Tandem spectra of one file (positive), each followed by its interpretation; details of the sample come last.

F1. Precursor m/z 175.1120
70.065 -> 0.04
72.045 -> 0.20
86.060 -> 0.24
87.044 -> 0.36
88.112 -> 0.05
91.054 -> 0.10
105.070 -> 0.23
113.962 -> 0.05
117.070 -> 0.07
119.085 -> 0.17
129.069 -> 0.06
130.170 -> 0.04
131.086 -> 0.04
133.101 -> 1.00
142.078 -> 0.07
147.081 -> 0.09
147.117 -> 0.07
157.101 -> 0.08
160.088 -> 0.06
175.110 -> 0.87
The ion is C12H15O+. Elutes at 1.0 min.
Peak formulas, by exact mass: 175.110 = C12H15O+ precursor | 157.101 = C12H13+ | 147.117 = C11H15+ | 147.081 = C10H11O+ | 133.101 = C10H13+ | 131.086 = C10H11+ | 129.069 = C10H9+ | 119.085 = C9H11+ | 117.070 = C9H9+ | 105.070 = C8H9+ | 91.054 = C7H7+

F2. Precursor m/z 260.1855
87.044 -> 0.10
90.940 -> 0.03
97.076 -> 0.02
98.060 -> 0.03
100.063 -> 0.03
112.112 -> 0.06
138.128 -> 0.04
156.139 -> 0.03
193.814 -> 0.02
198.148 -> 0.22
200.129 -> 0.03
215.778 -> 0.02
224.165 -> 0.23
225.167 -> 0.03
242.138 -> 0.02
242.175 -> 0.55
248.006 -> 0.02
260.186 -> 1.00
The ion is C13H26NO4+. Elutes at 0.8 min.
Peak formulas, by exact mass: 260.186 = C13H26NO4+ precursor | 242.175 = C13H24NO3+ | 224.165 = C13H22NO2+ | 200.129 = C10H18NO3+ | 198.148 = C11H20NO2+ | 156.139 = C9H18NO+ | 138.128 = C9H16N+ | 112.112 = C7H14N+ | 98.060 = C5H8NO+ | 87.044 = C4H7O2+

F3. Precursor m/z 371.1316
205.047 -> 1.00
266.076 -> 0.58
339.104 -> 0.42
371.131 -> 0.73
Unknown. Elutes at 0.6 min.

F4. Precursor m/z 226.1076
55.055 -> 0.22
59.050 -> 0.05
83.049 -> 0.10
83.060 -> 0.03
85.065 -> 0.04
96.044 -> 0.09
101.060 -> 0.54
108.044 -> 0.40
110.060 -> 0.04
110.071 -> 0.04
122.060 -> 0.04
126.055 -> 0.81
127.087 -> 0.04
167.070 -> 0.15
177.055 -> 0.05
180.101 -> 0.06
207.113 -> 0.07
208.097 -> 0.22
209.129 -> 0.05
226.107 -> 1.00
Ion C11H16NO4+, likely [M+H]+ of C11H15NO4; structure open. Elutes at 0.4 min.
Peak formulas, by exact mass: 226.107 = C11H16NO4+ precursor | 208.097 = C11H14NO3+ | 180.101 = C10H14NO2+ | 177.055 = C10H9O3+ | 167.070 = C9H11O3+ | 126.055 = C6H8NO2+ | 122.060 = C7H8NO+ | 110.060 = C6H8NO+ | 108.044 = C6H6NO+ | 101.060 = C5H9O2+ | 96.044 = C5H6NO+ | 85.065 = C5H9O+ | 83.049 = C5H7O+ | 59.050 = C3H7O+ | 55.055 = C4H7+

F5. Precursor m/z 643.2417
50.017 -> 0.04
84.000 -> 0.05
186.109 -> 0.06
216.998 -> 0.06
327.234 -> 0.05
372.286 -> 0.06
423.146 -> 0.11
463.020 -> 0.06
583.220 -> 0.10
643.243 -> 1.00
Not annotated. Elutes at 0.4 min.

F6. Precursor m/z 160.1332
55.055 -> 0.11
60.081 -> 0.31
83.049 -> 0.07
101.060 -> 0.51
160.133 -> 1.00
The ion is C8H18NO2+. Elutes at 0.3 min.
Peak formulas, by exact mass: 160.133 = C8H18NO2+ precursor | 101.060 = C5H9O2+ | 83.049 = C5H7O+ | 60.081 = C3H10N+ | 55.055 = C4H7+

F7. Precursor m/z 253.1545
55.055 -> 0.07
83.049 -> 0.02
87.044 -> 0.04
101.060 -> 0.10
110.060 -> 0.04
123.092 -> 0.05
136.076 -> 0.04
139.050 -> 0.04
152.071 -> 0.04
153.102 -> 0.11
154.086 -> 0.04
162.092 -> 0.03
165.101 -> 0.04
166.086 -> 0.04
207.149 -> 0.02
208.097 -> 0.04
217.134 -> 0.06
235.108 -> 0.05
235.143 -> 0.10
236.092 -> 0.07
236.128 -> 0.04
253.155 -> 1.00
The ion is C13H21N2O3+. Elutes at 0.5 min.
Peak formulas, by exact mass: 253.155 = C13H21N2O3+ precursor | 236.128 = C13H18NO3+ | 235.143 = C13H19N2O2+ | 217.134 = C13H17N2O+ | 208.097 = C11H14NO3+ | 207.149 = C12H19N2O+ | 166.086 = C9H12NO2+ | 162.092 = C10H12NO+ | 154.086 = C8H12NO2+ | 153.102 = C8H13N2O+ | 152.071 = C8H10NO2+ | 139.050 = C6H7N2O2+ | 136.076 = C8H10NO+ | 123.092 = C7H11N2+ | 110.060 = C6H8NO+ | 101.060 = C5H9O2+ | 87.044 = C4H7O2+ | 83.049 = C5H7O+ | 55.055 = C4H7+

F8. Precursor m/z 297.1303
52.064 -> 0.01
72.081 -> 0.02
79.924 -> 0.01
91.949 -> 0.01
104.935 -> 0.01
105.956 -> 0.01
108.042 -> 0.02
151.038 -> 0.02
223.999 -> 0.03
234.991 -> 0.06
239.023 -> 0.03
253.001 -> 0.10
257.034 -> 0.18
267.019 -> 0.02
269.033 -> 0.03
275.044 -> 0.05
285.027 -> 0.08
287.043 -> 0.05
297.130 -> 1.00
Not annotated. Elutes at 0.9 min.

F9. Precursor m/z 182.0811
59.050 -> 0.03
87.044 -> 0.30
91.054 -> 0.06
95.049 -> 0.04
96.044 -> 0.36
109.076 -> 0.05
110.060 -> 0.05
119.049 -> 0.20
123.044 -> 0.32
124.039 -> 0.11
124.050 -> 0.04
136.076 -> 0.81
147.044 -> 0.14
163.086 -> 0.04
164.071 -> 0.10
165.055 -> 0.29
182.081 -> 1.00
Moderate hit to Tyrosine, NC(Cc1ccc(O)cc1)C(=O)O; C9H11NO3 as [M+H]+. The formula is firmer than the structure. Class: Organic acids and derivatives / Carboxylic acids and derivatives. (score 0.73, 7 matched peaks). Elutes at 0.3 min.
Peak formulas, by exact mass: 182.081 = C9H12NO3+ precursor | 165.055 = C9H9O3+ | 147.044 = C9H7O2+ | 136.076 = C8H10NO+ | 123.044 = C7H7O2+ | 119.049 = C8H7O+ | 95.049 = C6H7O+ | 91.054 = C7H7+

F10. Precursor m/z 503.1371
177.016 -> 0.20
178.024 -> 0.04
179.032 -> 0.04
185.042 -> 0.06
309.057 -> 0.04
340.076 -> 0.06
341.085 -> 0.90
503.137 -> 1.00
Ion C19H28NaO14+, likely [M+Na]+ of C19H28O14; structure open. Class: Organooxygen compounds. Elutes at 0.4 min.
Peak formulas, by exact mass: 503.137 = C19H28NaO14+ precursor | 341.085 = C13H18NaO9+ | 309.057 = C12H14NaO8+ | 185.042 = C6H10NaO5+ | 179.032 = C7H8NaO4+ | 177.016 = C7H6NaO4+
Chance of each structure for C19H28O14 [M+Na]+: COc1cc(O)cc(OC2OC(CO)C(O)C(O)C2O)c1OC1OC(CO)C(O)C(O)C1O (in silico) 0.11 | COc1c(OC2OC(CO)C(O)C(O)C2O)ccc(OC2OC(CO)C(O)C(O)C2O)c1O (in silico) 0.04 | COc1cc(OC2OC(CO)C(O)C(O)C2O)cc(O)c1OC1OC(CO)C(O)C(O)C1O (in silico) 0.04 | none of these 0.81

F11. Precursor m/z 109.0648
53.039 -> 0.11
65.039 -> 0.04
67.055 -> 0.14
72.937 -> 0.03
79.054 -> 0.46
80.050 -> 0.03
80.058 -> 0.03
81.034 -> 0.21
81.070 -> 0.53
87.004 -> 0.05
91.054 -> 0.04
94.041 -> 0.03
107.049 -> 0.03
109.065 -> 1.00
The ion is C7H9O+. Elutes at 0.7 min.
Peak formulas, by exact mass: 109.065 = C7H9O+ precursor | 91.054 = C7H7+ | 81.070 = C6H9+ | 81.034 = C5H5O+ | 79.054 = C6H7+ | 67.055 = C5H7+ | 65.039 = C5H5+ | 53.039 = C4H5+

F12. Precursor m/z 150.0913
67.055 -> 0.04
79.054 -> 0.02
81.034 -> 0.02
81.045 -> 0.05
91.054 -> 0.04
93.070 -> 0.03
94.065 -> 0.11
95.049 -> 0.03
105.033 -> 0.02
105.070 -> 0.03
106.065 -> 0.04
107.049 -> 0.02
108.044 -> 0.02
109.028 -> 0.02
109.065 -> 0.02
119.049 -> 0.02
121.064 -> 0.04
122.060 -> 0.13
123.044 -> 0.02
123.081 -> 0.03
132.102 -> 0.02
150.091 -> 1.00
The ion is C9H12NO+. Elutes at 0.4 min.
Peak formulas, by exact mass: 150.091 = C9H12NO+ precursor | 123.081 = C8H11O+ | 122.060 = C7H8NO+ | 121.064 = C8H9O+ | 119.049 = C8H7O+ | 109.065 = C7H9O+ | 108.044 = C6H6NO+ | 107.049 = C7H7O+ | 106.065 = C7H8N+ | 105.070 = C8H9+ | 105.033 = C7H5O+ | 95.049 = C6H7O+ | 94.065 = C6H8N+ | 93.070 = C7H9+ | 91.054 = C7H7+ | 81.034 = C5H5O+ | 79.054 = C6H7+ | 67.055 = C5H7+

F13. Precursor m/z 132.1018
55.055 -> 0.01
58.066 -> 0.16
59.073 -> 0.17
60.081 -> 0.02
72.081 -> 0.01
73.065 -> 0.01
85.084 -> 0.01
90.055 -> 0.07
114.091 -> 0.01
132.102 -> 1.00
The ion is C6H14NO2+. Elutes at 0.3 min.
Peak formulas, by exact mass: 132.102 = C6H14NO2+ precursor | 114.091 = C6H12NO+ | 90.055 = C3H8NO2+ | 73.065 = C4H9O+ | 72.081 = C4H10N+ | 60.081 = C3H10N+ | 58.066 = C3H8N+ | 55.055 = C4H7+

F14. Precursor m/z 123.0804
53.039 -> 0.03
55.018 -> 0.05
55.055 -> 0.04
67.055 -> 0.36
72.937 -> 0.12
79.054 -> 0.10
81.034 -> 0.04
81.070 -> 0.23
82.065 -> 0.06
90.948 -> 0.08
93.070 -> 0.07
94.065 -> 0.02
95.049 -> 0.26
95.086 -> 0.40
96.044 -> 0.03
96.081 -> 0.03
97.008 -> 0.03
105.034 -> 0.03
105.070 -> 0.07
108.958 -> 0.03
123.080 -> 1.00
The ion is C8H11O+. Elutes at 0.6 min.
Peak formulas, by exact mass: 123.080 = C8H11O+ precursor | 105.070 = C8H9+ | 95.086 = C7H11+ | 95.049 = C6H7O+ | 93.070 = C7H9+ | 81.070 = C6H9+ | 81.034 = C5H5O+ | 79.054 = C6H7+ | 67.055 = C5H7+ | 55.055 = C4H7+ | 55.018 = C3H3O+ | 53.039 = C4H5+

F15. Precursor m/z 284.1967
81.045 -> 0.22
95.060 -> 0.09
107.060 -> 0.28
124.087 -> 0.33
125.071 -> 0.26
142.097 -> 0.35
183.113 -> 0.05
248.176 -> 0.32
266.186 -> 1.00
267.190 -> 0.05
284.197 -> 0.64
Ion C14H26N3O3+, likely [M+H]+ of C14H25N3O3; structure open. Elutes at 0.7 min.
Peak formulas, by exact mass: 284.197 = C14H26N3O3+ precursor | 266.186 = C14H24N3O2+ | 248.176 = C14H22N3O+ | 183.113 = C9H15N2O2+ | 142.097 = C6H12N3O+ | 125.071 = C6H9N2O+ | 124.087 = C6H10N3+ | 107.060 = C6H7N2+ | 95.060 = C5H7N2+ | 81.045 = C4H5N2+
Chance of each structure for C14H25N3O3 [M+H]+: CCCCCC(O)CC(=O)NC(CO)Cc1cnc[nH]1 (in silico) 0.07 | CCC(O)CCCCC(=O)NC(CO)Cc1cnc[nH]1 (in silico) 0.03 | O=C(CCCCCCCO)NC(CO)Cc1cnc[nH]1 (in silico) 0.03 | none of these 0.87

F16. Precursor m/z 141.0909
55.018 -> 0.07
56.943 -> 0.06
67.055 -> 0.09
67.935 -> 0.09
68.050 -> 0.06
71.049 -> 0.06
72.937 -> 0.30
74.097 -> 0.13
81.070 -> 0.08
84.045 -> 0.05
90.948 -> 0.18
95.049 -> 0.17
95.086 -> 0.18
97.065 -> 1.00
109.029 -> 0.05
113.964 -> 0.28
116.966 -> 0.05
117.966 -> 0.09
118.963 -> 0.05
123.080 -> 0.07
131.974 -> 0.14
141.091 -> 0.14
The ion is C8H13O2+. Elutes at 1.0 min.
Peak formulas, by exact mass: 141.091 = C8H13O2+ precursor | 123.080 = C8H11O+ | 97.065 = C6H9O+ | 95.086 = C7H11+ | 95.049 = C6H7O+ | 81.070 = C6H9+ | 71.049 = C4H7O+ | 67.055 = C5H7+ | 55.018 = C3H3O+

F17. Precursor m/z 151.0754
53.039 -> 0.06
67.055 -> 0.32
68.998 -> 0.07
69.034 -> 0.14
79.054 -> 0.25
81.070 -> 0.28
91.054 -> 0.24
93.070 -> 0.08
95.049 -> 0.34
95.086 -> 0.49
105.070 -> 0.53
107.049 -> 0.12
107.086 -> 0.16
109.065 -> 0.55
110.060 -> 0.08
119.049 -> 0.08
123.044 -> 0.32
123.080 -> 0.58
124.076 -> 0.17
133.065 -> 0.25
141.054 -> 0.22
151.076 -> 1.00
The ion is C9H11O2+. Elutes at 0.7 min.
Peak formulas, by exact mass: 151.076 = C9H11O2+ precursor | 133.065 = C9H9O+ | 123.080 = C8H11O+ | 123.044 = C7H7O2+ | 119.049 = C8H7O+ | 109.065 = C7H9O+ | 107.086 = C8H11+ | 107.049 = C7H7O+ | 105.070 = C8H9+ | 95.086 = C7H11+ | 95.049 = C6H7O+ | 93.070 = C7H9+ | 91.054 = C7H7+ | 81.070 = C6H9+ | 79.054 = C6H7+ | 69.034 = C4H5O+ | 68.998 = C3HO2+ | 67.055 = C5H7+ | 53.039 = C4H5+

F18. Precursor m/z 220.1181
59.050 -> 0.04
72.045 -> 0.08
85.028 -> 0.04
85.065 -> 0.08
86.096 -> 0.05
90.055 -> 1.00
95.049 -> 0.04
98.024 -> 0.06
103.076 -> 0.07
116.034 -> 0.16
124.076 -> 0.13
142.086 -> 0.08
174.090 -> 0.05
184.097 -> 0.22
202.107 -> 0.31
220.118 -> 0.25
[M+H]+ of pantothenic acid (C9H17NO5); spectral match. CC(C)(CO)C(O)C(=O)NCCC(=O)O Isomers are not excluded. Belongs to Organic oxygen compounds / Organooxygen compounds. Elutes at 0.5 min.
Peak formulas, by exact mass: 220.118 = C9H18NO5+ precursor | 202.107 = C9H16NO4+ | 184.097 = C9H14NO3+ | 142.086 = C7H12NO2+ | 124.076 = C7H10NO+ | 116.034 = C4H6NO3+ from *C(=O)NCCC(=O)O | 103.076 = C5H11O2+ from *C(O)C(C)(C)CO | 98.024 = C4H4NO2+ | 95.049 = C6H7O+ | 90.055 = C3H8NO2+ | 86.096 = C5H12N+ | 85.065 = C5H9O+ | 72.045 = C3H6NO+ | 59.050 = C3H7O+

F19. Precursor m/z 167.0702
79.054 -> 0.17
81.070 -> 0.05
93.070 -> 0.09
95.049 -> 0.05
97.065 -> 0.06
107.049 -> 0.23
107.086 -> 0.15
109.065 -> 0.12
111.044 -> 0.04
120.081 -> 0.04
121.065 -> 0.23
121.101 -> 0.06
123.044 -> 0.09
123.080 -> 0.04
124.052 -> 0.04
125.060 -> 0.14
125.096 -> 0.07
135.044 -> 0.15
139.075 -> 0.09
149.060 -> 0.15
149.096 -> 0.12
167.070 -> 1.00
Formula only (level 4): ion C9H11O3+; adduct uncertain. Elutes at 0.9 min.
Peak formulas, by exact mass: 167.070 = C9H11O3+ precursor | 149.060 = C9H9O2+ | 139.075 = C8H11O2+ | 135.044 = C8H7O2+ | 125.060 = C7H9O2+ | 124.052 = C7H8O2+• | 123.080 = C8H11O+ | 123.044 = C7H7O2+ | 121.065 = C8H9O+ | 111.044 = C6H7O2+ | 109.065 = C7H9O+ | 107.049 = C7H7O+ | 97.065 = C6H9O+ | 95.049 = C6H7O+ | 93.070 = C7H9+ | 81.070 = C6H9+ | 79.054 = C6H7+

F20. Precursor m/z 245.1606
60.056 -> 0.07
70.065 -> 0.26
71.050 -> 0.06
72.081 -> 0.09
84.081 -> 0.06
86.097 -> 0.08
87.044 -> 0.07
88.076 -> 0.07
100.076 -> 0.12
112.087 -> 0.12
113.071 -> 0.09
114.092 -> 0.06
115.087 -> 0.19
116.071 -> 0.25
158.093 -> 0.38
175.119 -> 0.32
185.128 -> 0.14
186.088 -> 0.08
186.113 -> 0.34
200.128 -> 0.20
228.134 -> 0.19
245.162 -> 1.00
C10H20N4O3, [M+H]+: C4:0 N-Acyl Arginine or an isomer (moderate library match). CCCC(=O)NC(CCCN=C(N)N)C(=O)O. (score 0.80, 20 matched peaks). Elutes at 0.4 min.
Peak formulas, by exact mass: 245.162 = C10H21N4O3+ precursor | 228.134 = C10H18N3O3+ | 186.113 = C9H16NO3+ | 185.128 = C9H17N2O2+ | 175.119 = C6H15N4O2+ | 158.093 = C6H12N3O2+ | 116.071 = C5H10NO2+ | 115.087 = C5H11N2O+ | 113.071 = C5H9N2O+ | 112.087 = C5H10N3+ | 100.076 = C5H10NO+ | 88.076 = C4H10NO+ | 72.081 = C4H10N+ | 71.050 = C4H7O+ | 70.065 = C4H8N+

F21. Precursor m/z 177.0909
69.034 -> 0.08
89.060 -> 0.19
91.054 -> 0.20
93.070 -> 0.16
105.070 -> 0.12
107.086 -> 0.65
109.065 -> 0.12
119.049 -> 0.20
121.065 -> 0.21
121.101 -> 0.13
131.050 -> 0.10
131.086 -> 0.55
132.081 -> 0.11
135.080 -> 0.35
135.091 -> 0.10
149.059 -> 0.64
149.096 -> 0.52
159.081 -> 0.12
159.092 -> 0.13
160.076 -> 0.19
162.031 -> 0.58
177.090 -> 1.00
The ion is C11H13O2+. Elutes at 1.0 min.
Peak formulas, by exact mass: 177.090 = C11H13O2+ precursor | 159.081 = C11H11O+ | 149.096 = C10H13O+ | 149.059 = C9H9O2+ | 135.080 = C9H11O+ | 131.086 = C10H11+ | 131.050 = C9H7O+ | 121.065 = C8H9O+ | 119.049 = C8H7O+ | 109.065 = C7H9O+ | 107.086 = C8H11+ | 105.070 = C8H9+ | 93.070 = C7H9+ | 91.054 = C7H7+ | 69.034 = C4H5O+
Chance of each structure for C11H12O2 [M+H]+: Allyl phenylacetate, C=CCOC(=O)Cc1ccccc1 0.05 | Cinnamyl acetate, CC(=O)OCC=Cc1ccccc1 0.05 | none of these 0.90

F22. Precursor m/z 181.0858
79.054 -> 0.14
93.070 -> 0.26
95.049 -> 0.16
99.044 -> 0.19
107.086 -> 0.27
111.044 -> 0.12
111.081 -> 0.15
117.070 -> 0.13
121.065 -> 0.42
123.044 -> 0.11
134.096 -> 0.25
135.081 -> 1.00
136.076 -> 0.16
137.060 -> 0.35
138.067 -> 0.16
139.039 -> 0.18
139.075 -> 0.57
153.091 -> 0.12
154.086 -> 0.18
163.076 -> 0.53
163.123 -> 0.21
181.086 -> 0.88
The ion is C10H13O3+. Elutes at 0.6 min.
Peak formulas, by exact mass: 181.086 = C10H13O3+ precursor | 163.076 = C10H11O2+ | 153.091 = C9H13O2+ | 139.075 = C8H11O2+ | 139.039 = C7H7O3+ | 138.067 = C8H10O2+• | 137.060 = C8H9O2+ | 135.081 = C9H11O+ | 123.044 = C7H7O2+ | 121.065 = C8H9O+ | 117.070 = C9H9+ | 111.081 = C7H11O+ | 111.044 = C6H7O2+ | 107.086 = C8H11+ | 99.044 = C5H7O2+ | 95.049 = C6H7O+ | 93.070 = C7H9+ | 79.054 = C6H7+

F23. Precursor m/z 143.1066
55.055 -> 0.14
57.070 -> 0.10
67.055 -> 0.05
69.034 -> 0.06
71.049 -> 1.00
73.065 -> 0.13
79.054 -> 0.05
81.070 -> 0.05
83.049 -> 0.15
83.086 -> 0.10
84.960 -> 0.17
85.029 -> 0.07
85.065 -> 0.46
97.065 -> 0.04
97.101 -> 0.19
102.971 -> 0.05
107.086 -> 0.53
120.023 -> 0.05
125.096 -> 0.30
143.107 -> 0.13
The ion is C8H15O2+. Elutes at 0.8 min.
Peak formulas, by exact mass: 143.107 = C8H15O2+ precursor | 125.096 = C8H13O+ | 107.086 = C8H11+ | 97.101 = C7H13+ | 97.065 = C6H9O+ | 85.065 = C5H9O+ | 85.029 = C4H5O2+ | 83.086 = C6H11+ | 83.049 = C5H7O+ | 81.070 = C6H9+ | 79.054 = C6H7+ | 73.065 = C4H9O+ | 71.049 = C4H7O+ | 69.034 = C4H5O+ | 67.055 = C5H7+ | 57.070 = C4H9+ | 55.055 = C4H7+

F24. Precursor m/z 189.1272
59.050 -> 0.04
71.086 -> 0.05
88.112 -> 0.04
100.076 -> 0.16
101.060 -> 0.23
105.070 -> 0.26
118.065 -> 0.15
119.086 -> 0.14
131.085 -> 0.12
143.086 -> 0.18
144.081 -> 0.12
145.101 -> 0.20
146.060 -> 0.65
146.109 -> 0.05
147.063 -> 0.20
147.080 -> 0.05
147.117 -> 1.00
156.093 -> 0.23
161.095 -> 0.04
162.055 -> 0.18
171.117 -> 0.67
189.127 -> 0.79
The ion is C13H17O+. Elutes at 1.1 min.
Peak formulas, by exact mass: 189.127 = C13H17O+ precursor | 171.117 = C13H15+ | 161.095 = C11H13O+ | 156.093 = C12H12+• | 147.117 = C11H15+ | 147.080 = C10H11O+ | 145.101 = C11H13+ | 143.086 = C11H11+ | 131.085 = C10H11+ | 119.086 = C9H11+ | 105.070 = C8H9+ | 71.086 = C5H11+ | 59.050 = C3H7O+

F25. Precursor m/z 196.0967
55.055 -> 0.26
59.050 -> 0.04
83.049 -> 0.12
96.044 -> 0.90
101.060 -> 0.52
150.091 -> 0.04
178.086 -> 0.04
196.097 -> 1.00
The ion is C10H14NO3+. Elutes at 0.3 min.
Peak formulas, by exact mass: 196.097 = C10H14NO3+ precursor | 178.086 = C10H12NO2+ | 150.091 = C9H12NO+ | 101.060 = C5H9O2+ | 96.044 = C5H6NO+ | 83.049 = C5H7O+ | 59.050 = C3H7O+ | 55.055 = C4H7+

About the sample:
Source: Homo sapiens
Mass spectrometer: Q Exactive
This injection: method: C18 reverse phase, positive mode, Q Exactive; treatment: baseline (normal sleep); time: visit 2; extract: ethanol-water (9:1); material: stool
Data set: ONR Primary - Stool
MassIVE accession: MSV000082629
